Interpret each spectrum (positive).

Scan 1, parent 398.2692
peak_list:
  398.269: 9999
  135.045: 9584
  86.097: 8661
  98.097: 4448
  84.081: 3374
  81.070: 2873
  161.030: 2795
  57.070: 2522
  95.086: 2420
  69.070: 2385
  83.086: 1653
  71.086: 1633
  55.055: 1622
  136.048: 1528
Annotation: Ion C25H36NO3+, likely [M+H]+ of C25H35NO3; structure open. Class: Benzodioxoles. It comes off at 394 s.
Assigned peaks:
- 55.055 C4H7+
- 57.070 C4H9+
- 69.070 C5H9+
- 71.086 C5H11+
- 81.070 C6H9+
- 83.086 C6H11+
- 84.081 C5H10N+
- 86.097 C5H12N+
- 95.086 C7H11+
- 98.097 C6H12N+
- 135.045 C8H7O2+
- 398.269 C25H36NO3+ (precursor)
Candidates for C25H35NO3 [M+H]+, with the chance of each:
- O=C(C=CCCCCCCCCC=Cc1ccc2c(c1)OCO2)N1CCCCC1, p=0.48
- something else, p=0.52

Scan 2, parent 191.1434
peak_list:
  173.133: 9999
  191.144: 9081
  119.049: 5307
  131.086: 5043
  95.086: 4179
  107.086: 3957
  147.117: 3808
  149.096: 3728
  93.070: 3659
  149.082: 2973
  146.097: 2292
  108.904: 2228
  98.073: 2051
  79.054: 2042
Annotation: The ion is C13H19O+. It comes off at 413 s.
Assigned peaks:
- 79.054 C6H7+
- 93.070 C7H9+ (loss of C6H10O)
- 95.086 C7H11+ (loss of C6H8O)
- 107.086 C8H11+ (loss of C5H8O)
- 119.049 C8H7O+ (loss of C5H12)
- 131.086 C10H11+ (loss of C3H8O)
- 147.117 C11H15+ (loss of C2H4O)
- 149.096 C10H13O+ (loss of C3H6)
- 173.133 C13H17+ (loss of H2O)
- 191.144 C13H19O+ (precursor)

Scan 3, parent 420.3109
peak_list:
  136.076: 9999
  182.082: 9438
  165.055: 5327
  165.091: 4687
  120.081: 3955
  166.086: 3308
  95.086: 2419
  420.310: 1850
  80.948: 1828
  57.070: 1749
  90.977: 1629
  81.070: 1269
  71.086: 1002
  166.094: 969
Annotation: Formula C25H41NO4, ion [M+H]+. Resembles Tyr-C16:0 (O=C(CCCCCCCCCCCCCCC)NC(Cc1ccc(O)cc1)C(=O)O) but not peak for peak; possibly an isomer. The spectrum does not place double bonds or branches. Belongs to Carboxylic acids and derivatives. It comes off at 375 s.
Assigned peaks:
- 57.070 C4H9+
- 71.086 C5H11+
- 81.070 C6H9+
- 95.086 C7H11+
- 120.081 C8H10N+
- 136.076 C8H10NO+
- 165.055 C9H9O3+
- 165.091 C10H13O2+
- 182.082 C9H12NO3+
- 420.310 C25H42NO4+ (precursor)

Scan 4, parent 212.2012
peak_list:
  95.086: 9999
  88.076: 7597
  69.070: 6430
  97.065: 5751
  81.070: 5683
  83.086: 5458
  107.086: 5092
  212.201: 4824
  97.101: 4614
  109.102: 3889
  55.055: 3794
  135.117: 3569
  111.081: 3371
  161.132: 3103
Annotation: The ion is C13H26NO+. It comes off at 402 s.
Assigned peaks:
- 55.055 C4H7+
- 69.070 C5H9+
- 81.070 C6H9+
- 83.086 C6H11+
- 88.076 C4H10NO+
- 95.086 C7H11+
- 97.065 C6H9O+
- 97.101 C7H13+
- 107.086 C8H11+
- 109.102 C8H13+
- 111.081 C7H11O+
- 135.117 C10H15+ (loss of C3H11NO)
- 212.201 C13H26NO+ (precursor)

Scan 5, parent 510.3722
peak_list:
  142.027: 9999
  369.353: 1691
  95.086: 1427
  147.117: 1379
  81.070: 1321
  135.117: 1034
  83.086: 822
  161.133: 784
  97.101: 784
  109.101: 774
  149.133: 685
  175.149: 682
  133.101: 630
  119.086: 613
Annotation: Level 3: C29H52NO4P | [M+H]+ | C1=C2CC(OP(=O)(O)OCCN)CCC2(C)C2CCC3(C)C(C(C)CCCC(C)C)CCC3C2C1 or isomer. It comes off at 379 s.
Assigned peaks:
- 81.070 C6H9+
- 83.086 C6H11+
- 95.086 C7H11+
- 97.101 C7H13+
- 109.101 C8H13+
- 119.086 C9H11+
- 133.101 C10H13+
- 135.117 C10H15+
- 142.027 C2H9NO4P+
- 147.117 C11H15+
- 149.133 C11H17+
- 161.133 C12H17+
- 175.149 C13H19+
- 369.353 C27H45+

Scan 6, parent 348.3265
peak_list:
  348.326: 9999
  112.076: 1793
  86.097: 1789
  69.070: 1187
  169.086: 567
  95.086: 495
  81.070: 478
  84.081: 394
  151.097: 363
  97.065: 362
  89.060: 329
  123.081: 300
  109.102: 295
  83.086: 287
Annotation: The ion is C23H42NO+. It comes off at 449 s.
Assigned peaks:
- 69.070 C5H9+
- 81.070 C6H9+
- 83.086 C6H11+
- 84.081 C5H10N+
- 86.097 C5H12N+
- 95.086 C7H11+
- 97.065 C6H9O+
- 109.102 C8H13+
- 112.076 C6H10NO+
- 123.081 C8H11O+
- 348.326 C23H42NO+ (precursor)

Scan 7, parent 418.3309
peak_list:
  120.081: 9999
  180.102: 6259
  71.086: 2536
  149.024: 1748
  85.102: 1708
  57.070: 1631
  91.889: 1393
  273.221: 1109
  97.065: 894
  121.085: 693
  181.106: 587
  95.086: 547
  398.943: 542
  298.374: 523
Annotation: Ion C26H44NO3+, likely [M+H]+ of C26H43NO3; structure open. Class: Carboxylic acids and derivatives. It comes off at 436 s.
Assigned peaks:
- 57.070 C4H9+
- 71.086 C5H11+
- 85.102 C6H13+
- 95.086 C7H11+
- 97.065 C6H9O+
- 120.081 C8H10N+
- 149.024 C8H5O3+
- 180.102 C10H14NO2+
- 273.221 C19H29O+
Candidates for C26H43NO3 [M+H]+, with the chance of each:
- methyl (2S)-2-(hexadecanoylamino)-3-phenylpropanoate, CCCCCCCCCCCCCCCC(=O)NC(Cc1ccccc1)C(=O)OC (in silico), p=0.24
- something else, p=0.76

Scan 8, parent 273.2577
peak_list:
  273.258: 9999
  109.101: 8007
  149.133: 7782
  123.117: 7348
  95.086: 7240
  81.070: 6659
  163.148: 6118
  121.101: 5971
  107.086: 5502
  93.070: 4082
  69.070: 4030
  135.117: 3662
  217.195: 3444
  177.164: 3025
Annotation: The ion is C20H33+. It comes off at 411 s.
Assigned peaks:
- 69.070 C5H9+
- 81.070 C6H9+
- 93.070 C7H9+
- 95.086 C7H11+
- 107.086 C8H11+
- 109.101 C8H13+
- 121.101 C9H13+
- 123.117 C9H15+
- 135.117 C10H15+
- 149.133 C11H17+
- 163.148 C12H19+
- 177.164 C13H21+ (loss of C7H12)
- 217.195 C16H25+ (loss of C4H8)
- 273.258 C20H33+ (precursor)

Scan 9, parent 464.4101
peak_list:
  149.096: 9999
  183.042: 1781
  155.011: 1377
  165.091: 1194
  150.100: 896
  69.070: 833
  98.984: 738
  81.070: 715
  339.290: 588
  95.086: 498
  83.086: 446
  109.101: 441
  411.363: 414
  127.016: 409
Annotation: Ion C29H54NO3+, likely [M+NH4]+ of C29H50O3; structure open. It comes off at 421 s.
Assigned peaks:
- 69.070 C5H9+
- 81.070 C6H9+
- 83.086 C6H11+
- 95.086 C7H11+
- 109.101 C8H13+
- 149.096 C10H13O+
- 165.091 C10H13O2+
- 339.290 C21H39O3+
- 411.363 C29H47O+ (loss of 2 H2O + NH3)
Candidates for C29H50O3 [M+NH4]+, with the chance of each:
- Cc1c(C)c2c(c(C)c1O)CCC(C)(CCCC(C)CCCC(C)CCCC(C)(C)O)O2, p=0.10
- 13-hydroxy-alpha-tocopherol, Cc1c(C)c2c(c(C)c1O)CCC(C)(CCCC(C)CCCC(C)CCCC(C)CO)O2, p=0.07
- Cc1c(C)c2c(c(C)c1O)CCC(C)(CCCC(C)CCCC(C)CCC(O)C(C)C)O2, p=0.04
- something else, p=0.79

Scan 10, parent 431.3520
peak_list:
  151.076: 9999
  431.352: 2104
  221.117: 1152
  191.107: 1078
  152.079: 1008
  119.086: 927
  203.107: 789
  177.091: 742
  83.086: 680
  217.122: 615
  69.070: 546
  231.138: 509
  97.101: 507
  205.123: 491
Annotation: The ion is C28H47O3+. Class: Prenol lipids. It comes off at 370 s.
Assigned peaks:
- 69.070 C5H9+
- 83.086 C6H11+
- 97.101 C7H13+
- 119.086 C9H11+
- 151.076 C9H11O2+
- 177.091 C11H13O2+
- 191.107 C12H15O2+
- 203.107 C13H15O2+
- 205.123 C13H17O2+
- 217.122 C14H17O2+
- 221.117 C13H17O3+
- 231.138 C15H19O2+
- 431.352 C28H47O3+ (precursor)

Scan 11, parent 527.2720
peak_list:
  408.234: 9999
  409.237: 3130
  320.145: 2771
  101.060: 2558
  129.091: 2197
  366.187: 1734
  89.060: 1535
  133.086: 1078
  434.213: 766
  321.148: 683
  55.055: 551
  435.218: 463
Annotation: Ion C33H36FN2O3+, likely [M+H]+ of C33H35FN2O3; structure open. Class: Pyrroles. It comes off at 372 s.
Assigned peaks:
- 55.055 C4H7+
- 101.060 C5H9O2+
- 129.091 C7H13O2+
Candidates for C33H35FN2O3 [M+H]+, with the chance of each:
- CCOC(=O)CCCCn1c(-c2ccc(F)cc2)c(-c2ccccc2)c(C(=O)Nc2ccccc2)c1C(C)C (in silico), p=0.22
- something else, p=0.78

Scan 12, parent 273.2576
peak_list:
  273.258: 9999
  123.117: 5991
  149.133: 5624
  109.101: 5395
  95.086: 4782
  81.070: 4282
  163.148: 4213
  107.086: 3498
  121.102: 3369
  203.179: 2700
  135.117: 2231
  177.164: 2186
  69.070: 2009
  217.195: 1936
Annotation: The ion is C20H33+. It comes off at 349 s.
Assigned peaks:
- 69.070 C5H9+
- 81.070 C6H9+
- 95.086 C7H11+
- 107.086 C8H11+
- 109.101 C8H13+
- 121.102 C9H13+
- 123.117 C9H15+
- 135.117 C10H15+
- 149.133 C11H17+
- 163.148 C12H19+
- 177.164 C13H21+ (loss of C7H12)
- 203.179 C15H23+ (loss of C5H10)
- 217.195 C16H25+ (loss of C4H8)
- 273.258 C20H33+ (precursor)

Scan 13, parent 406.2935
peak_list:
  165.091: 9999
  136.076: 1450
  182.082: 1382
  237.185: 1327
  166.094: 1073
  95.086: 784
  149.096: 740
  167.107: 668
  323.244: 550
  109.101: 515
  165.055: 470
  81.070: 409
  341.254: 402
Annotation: Ion C24H40NO4+, likely [M+NH4]+ of C24H36O4; structure open. It comes off at 354 s.
Assigned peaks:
- 81.070 C6H9+
- 95.086 C7H11+
- 109.101 C8H13+
- 149.096 C10H13O+
- 165.055 C9H9O3+
- 165.091 C10H13O2+
- 167.107 C10H15O2+
- 182.082 C9H12NO3+
- 237.185 C15H25O2+

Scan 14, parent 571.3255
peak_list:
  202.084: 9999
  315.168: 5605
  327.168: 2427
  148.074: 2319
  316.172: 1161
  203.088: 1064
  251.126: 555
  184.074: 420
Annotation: No confident match or formula. It comes off at 348 s.

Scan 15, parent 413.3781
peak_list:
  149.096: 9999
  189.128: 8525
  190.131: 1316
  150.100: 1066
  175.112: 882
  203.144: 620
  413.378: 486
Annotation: The ion is C29H49O+. Class: Prenol lipids. It comes off at 393 s.
Assigned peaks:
- 149.096 C10H13O+
- 175.112 C12H15O+
- 189.128 C13H17O+
- 203.144 C14H19O+
- 413.378 C29H49O+ (precursor)

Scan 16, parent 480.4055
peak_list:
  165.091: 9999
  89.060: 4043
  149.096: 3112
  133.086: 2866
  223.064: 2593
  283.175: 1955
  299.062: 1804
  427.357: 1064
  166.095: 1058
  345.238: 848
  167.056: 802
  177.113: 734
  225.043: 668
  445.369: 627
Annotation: Ion C29H54NO4+, likely [M+NH4]+ of C29H50O4; structure open. Class: Prenol lipids. It comes off at 385 s.
Assigned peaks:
- 149.096 C10H13O+
- 165.091 C10H13O2+
- 427.357 C29H47O2+ (loss of 2 H2O + NH3)
- 445.369 C29H49O3+ (loss of H2O + NH3)
Candidates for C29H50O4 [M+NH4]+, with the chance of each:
- Cc1c(C)c2c(c(C)c1O)CC(O)C(C)(CCCC(C)CCCC(C)CCCC(C)CO)O2 (in silico), p=0.07
- Cc1c(C)c2c(c(C)c1O)CCC(C)(CCCC(C)CC(O)CC(C)CCCC(C)(C)O)O2, p=0.05
- Cc1c(C)c2c(c(C)c1O)CC(OO)C(C)(CCCC(C)CCCC(C)CCCC(C)C)O2, p=0.04
- Cc1c(C)c2c(c(C)c1O)CCC(C)(CCCC(C)CCCC(C)(O)CCCC(C)(C)O)O2, p=0.04
- something else, p=0.80

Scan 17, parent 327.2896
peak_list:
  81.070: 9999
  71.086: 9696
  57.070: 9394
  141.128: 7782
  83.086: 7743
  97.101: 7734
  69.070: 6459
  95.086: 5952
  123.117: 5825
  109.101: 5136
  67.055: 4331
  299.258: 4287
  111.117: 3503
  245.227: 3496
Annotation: The ion is C20H39O3+. It comes off at 423 s.
Assigned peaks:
- 57.070 C4H9+
- 67.055 C5H7+
- 69.070 C5H9+
- 71.086 C5H11+
- 81.070 C6H9+
- 83.086 C6H11+
- 95.086 C7H11+
- 97.101 C7H13+
- 109.101 C8H13+
- 111.117 C8H15+
- 123.117 C9H15+
- 141.128 C9H17O+
- 245.227 C18H29+ (loss of C2H10O3)
- 299.258 C18H35O3+ (loss of C2H4)

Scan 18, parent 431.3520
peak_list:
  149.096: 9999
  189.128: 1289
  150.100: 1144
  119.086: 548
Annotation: The ion is C28H47O3+. It comes off at 401 s.
Assigned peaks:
- 119.086 C9H11+
- 149.096 C10H13O+
- 189.128 C13H17O+

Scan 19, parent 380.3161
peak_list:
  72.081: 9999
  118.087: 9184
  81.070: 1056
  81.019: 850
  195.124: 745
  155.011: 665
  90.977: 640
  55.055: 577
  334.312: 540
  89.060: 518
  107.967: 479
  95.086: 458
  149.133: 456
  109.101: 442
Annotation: Ion C23H42NO3+, likely [M+H]+ of C23H41NO3; structure open. Class: Carboxylic acids and derivatives. It comes off at 388 s.
Assigned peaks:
- 55.055 C4H7+
- 72.081 C4H10N+
- 81.070 C6H9+
- 95.086 C7H11+
- 109.101 C8H13+
- 118.087 C5H12NO2+
- 149.133 C11H17+
- 334.312 C22H40NO+ (loss of CH2O2)

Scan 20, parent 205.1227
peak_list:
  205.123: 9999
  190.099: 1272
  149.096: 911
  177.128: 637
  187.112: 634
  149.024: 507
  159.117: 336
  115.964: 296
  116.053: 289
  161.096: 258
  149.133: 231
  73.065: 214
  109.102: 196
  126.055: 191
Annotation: Precursor ion composition C13H17O2+; no structure assigned. It comes off at 363 s.
Assigned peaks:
- 73.065 C4H9O+
- 109.102 C8H13+ (loss of C5H4O2)
- 149.096 C10H13O+ (loss of C3H4O)
- 149.133 C11H17+ (loss of C2O2)
- 159.117 C12H15+ (loss of CH2O2)
- 161.096 C11H13O+ (loss of C2H4O)
- 177.128 C12H17O+ (loss of CO)
- 187.112 C13H15O+ (loss of H2O)
- 190.099 C12H14O2+•
- 205.123 C13H17O2+ (precursor)

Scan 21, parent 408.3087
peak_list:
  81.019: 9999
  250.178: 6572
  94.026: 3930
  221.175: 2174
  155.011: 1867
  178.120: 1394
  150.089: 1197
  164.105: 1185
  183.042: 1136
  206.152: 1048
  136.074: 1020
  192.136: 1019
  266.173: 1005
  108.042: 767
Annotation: No confident match or formula. It comes off at 422 s.

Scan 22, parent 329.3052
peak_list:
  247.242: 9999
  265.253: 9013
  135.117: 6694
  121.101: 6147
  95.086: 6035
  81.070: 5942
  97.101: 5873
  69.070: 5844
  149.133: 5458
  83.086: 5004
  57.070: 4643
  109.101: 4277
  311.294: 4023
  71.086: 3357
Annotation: Ion C20H41O3+, likely [M+H]+ of C20H40O3; structure open. Class: Fatty Acyls. It comes off at 418 s.
Assigned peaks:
- 57.070 C4H9+
- 69.070 C5H9+
- 71.086 C5H11+
- 81.070 C6H9+
- 83.086 C6H11+
- 95.086 C7H11+
- 97.101 C7H13+
- 109.101 C8H13+
- 121.101 C9H13+
- 135.117 C10H15+
- 149.133 C11H17+
- 247.242 C18H31+ (loss of C2H10O3)
- 265.253 C18H33O+ (loss of C2H8O2)
- 311.294 C20H39O2+ (loss of H2O)
Candidates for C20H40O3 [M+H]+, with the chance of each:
- ethyl 12-hydroxyoctadecanoate, CCCCCCC(O)CCCCCCCCCCC(=O)OCC, p=0.06
- ethyl 10-hydroxyoctadecanoate, CCCCCCCCC(O)CCCCCCCCC(=O)OCC, p=0.06
- ethyl 9-hydroxyoctadecanoate, CCCCCCCCCC(O)CCCCCCCC(=O)OCC, p=0.04
- ethyl 7-hydroxyoctadecanoate, CCCCCCCCCCCC(O)CCCCCC(=O)OCC, p=0.03
- something else, p=0.81

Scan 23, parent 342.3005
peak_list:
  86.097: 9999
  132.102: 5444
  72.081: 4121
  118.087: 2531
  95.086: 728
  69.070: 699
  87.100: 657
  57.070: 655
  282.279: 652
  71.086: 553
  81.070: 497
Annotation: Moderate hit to Leu-C14:0, CCCCCCCCCCCCCC(=O)NC(CC(C)C)C(=O)O; C20H39NO3 as [M+H]+. The formula is firmer than the structure. The spectrum does not place double bonds or branches. It comes off at 381 s.
Assigned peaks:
- 57.070 C4H9+
- 69.070 C5H9+
- 71.086 C5H11+
- 81.070 C6H9+
- 86.097 C5H12N+
- 95.086 C7H11+
- 132.102 C6H14NO2+

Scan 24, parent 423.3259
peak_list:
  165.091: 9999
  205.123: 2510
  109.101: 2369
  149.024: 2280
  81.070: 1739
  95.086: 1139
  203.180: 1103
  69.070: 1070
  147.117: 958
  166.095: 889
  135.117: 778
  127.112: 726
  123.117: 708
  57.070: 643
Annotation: The ion is C29H43O2+. Class: Prenol lipids. It comes off at 404 s.
Assigned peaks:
- 57.070 C4H9+
- 69.070 C5H9+
- 81.070 C6H9+
- 95.086 C7H11+
- 109.101 C8H13+
- 123.117 C9H15+
- 127.112 C8H15O+
- 135.117 C10H15+
- 147.117 C11H15+
- 165.091 C10H13O2+
- 203.180 C15H23+
- 205.123 C13H17O2+
Candidates, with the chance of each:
- Vatiquinone, CC(C)=CCCC(C)=CCCC(C)=CCCC(C)(O)CCC1=C(C)C(=O)C(C)=C(C)C1=O as [M+H-H2O]+, p=0.30
- CC(C)=CCCC(C)=CC=CC(C)=CCCC1(C)CCc2c(C)c(O)c(C)c(C)c2O1 as [M+H]+, p=0.10
- something else, p=0.60

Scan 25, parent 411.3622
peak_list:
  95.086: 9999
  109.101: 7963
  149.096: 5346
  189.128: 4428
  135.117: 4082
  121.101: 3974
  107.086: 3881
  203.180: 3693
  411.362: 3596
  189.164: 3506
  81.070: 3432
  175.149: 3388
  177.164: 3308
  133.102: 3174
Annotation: The ion is C29H47O+. It comes off at 403 s.
Assigned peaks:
- 81.070 C6H9+
- 95.086 C7H11+
- 107.086 C8H11+
- 109.101 C8H13+
- 121.101 C9H13+
- 133.102 C10H13+
- 135.117 C10H15+
- 149.096 C10H13O+
- 175.149 C13H19+
- 177.164 C13H21+
- 189.128 C13H17O+
- 189.164 C14H21+
- 203.180 C15H23+
- 411.362 C29H47O+ (precursor)

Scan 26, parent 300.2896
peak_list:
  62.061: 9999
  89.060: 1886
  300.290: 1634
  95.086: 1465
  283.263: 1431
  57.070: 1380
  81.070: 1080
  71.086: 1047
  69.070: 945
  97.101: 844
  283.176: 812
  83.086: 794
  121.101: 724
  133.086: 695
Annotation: Level 3: NAE 16:0 | C18H37NO2 | [M+H]+. The spectrum gives chain length, not branching or attachment site. It comes off at 383 s.
Assigned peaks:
- 57.070 C4H9+
- 62.061 C2H8NO+
- 69.070 C5H9+
- 71.086 C5H11+
- 81.070 C6H9+
- 83.086 C6H11+
- 95.086 C7H11+
- 97.101 C7H13+
- 121.101 C9H13+
- 283.263 C18H35O2+ (loss of NH3)
- 300.290 C18H38NO2+ (precursor)

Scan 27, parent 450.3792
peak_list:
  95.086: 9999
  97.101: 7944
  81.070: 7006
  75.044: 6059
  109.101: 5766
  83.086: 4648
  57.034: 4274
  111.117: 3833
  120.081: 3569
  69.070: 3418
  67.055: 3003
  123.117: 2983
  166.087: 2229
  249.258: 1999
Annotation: The ion is C24H52NO6+. Class: Fatty Acyls. It comes off at 357 s.
Assigned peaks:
- 57.034 C3H5O+
- 67.055 C5H7+
- 69.070 C5H9+
- 75.044 C3H7O2+
- 81.070 C6H9+
- 83.086 C6H11+
- 95.086 C7H11+
- 97.101 C7H13+
- 109.101 C8H13+
- 111.117 C8H15+
- 123.117 C9H15+
- 166.087 C9H12NO2+

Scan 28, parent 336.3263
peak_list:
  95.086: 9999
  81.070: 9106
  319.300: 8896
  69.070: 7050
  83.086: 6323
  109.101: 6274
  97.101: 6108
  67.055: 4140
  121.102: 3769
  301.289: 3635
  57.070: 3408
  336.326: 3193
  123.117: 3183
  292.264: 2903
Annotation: The ion is C22H42NO+. It comes off at 401 s.
Assigned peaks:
- 57.070 C4H9+
- 67.055 C5H7+
- 69.070 C5H9+
- 81.070 C6H9+
- 83.086 C6H11+
- 95.086 C7H11+
- 97.101 C7H13+
- 109.101 C8H13+
- 121.102 C9H13+
- 123.117 C9H15+
- 292.264 C19H34NO+ (loss of C3H8)
- 301.289 C22H37+ (loss of H2O + NH3)
- 319.300 C22H39O+ (loss of NH3)
- 336.326 C22H42NO+ (precursor)

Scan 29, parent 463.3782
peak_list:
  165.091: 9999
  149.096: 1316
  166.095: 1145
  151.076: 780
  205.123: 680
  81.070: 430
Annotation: The ion is C29H51O4+. Class: Prenol lipids. It comes off at 358 s.
Assigned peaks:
- 81.070 C6H9+
- 149.096 C10H13O+
- 151.076 C9H11O2+
- 165.091 C10H13O2+
- 205.123 C13H17O2+

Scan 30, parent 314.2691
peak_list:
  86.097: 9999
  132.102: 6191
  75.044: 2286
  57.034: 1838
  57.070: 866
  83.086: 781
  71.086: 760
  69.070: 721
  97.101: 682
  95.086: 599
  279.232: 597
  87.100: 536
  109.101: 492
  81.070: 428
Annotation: Ion C18H36NO3+, likely [M+H]+ of C18H35NO3; structure open. Class: Carboxylic acids and derivatives. It comes off at 347 s.
Assigned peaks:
- 57.034 C3H5O+
- 57.070 C4H9+
- 69.070 C5H9+
- 71.086 C5H11+
- 75.044 C3H7O2+
- 81.070 C6H9+
- 83.086 C6H11+
- 86.097 C5H12N+
- 95.086 C7H11+
- 97.101 C7H13+
- 109.101 C8H13+
- 132.102 C6H14NO2+
- 279.232 C18H31O2+ (loss of H2O + NH3)
Candidates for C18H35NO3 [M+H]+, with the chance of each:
- 2-(dodecanoylamino)-4-methylpentanoic acid, CCCCCCCCCCCC(=O)NC(CC(C)C)C(=O)O, p=0.30
- something else, p=0.70

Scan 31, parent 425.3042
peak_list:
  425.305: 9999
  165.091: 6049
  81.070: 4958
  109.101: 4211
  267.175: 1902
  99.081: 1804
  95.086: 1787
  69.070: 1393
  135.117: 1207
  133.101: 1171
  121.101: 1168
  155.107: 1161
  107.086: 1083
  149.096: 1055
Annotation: The ion is C28H41O3+. Class: Steroids and steroid derivatives. It comes off at 395 s.
Assigned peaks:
- 69.070 C5H9+
- 81.070 C6H9+
- 95.086 C7H11+
- 99.081 C6H11O+
- 107.086 C8H11+
- 109.101 C8H13+
- 121.101 C9H13+
- 133.101 C10H13+
- 135.117 C10H15+
- 149.096 C10H13O+
- 155.107 C9H15O2+
- 165.091 C10H13O2+
- 267.175 C19H23O+
- 425.305 C28H41O3+ (precursor)
Candidates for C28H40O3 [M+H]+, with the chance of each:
- CC1=C(C)C(=O)OC(C(C)C2CCC3C4CCC5CC=CC(=O)C5(C)C4CCC23C)C1, p=0.09
- CC1CC(C(C)C2CCC3C4CCC5=CC(=O)C=CC5(C)C4CCC23C)OC(=O)C1C, p=0.08
- CC(C=CC(C)C1CCC2C3CCC4=CC(=O)C=CC4(C)C3CCC12C)C(C)C(=O)O, p=0.05
- something else, p=0.78

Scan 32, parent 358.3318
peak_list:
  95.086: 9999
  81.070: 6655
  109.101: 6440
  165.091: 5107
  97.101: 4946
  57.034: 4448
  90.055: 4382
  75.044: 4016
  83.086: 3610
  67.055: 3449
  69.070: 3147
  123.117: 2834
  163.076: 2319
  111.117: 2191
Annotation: The ion is C21H44NO3+. It comes off at 358 s.
Assigned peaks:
- 57.034 C3H5O+
- 67.055 C5H7+
- 69.070 C5H9+
- 75.044 C3H7O2+
- 81.070 C6H9+
- 83.086 C6H11+
- 95.086 C7H11+
- 97.101 C7H13+
- 109.101 C8H13+
- 111.117 C8H15+
- 123.117 C9H15+

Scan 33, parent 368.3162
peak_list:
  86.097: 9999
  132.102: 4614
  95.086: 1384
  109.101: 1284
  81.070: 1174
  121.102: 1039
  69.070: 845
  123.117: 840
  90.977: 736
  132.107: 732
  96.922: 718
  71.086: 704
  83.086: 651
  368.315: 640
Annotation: Lipid FA 16:1 amide of leucine (C22H41NO3, [M+H]+); chains and positions are not fixed. It comes off at 392 s.
Assigned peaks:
- 69.070 C5H9+
- 71.086 C5H11+
- 81.070 C6H9+
- 83.086 C6H11+
- 86.097 C5H12N+
- 95.086 C7H11+
- 109.101 C8H13+
- 121.102 C9H13+
- 123.117 C9H15+
- 132.102 C6H14NO2+
- 368.315 C22H42NO3+ (precursor)
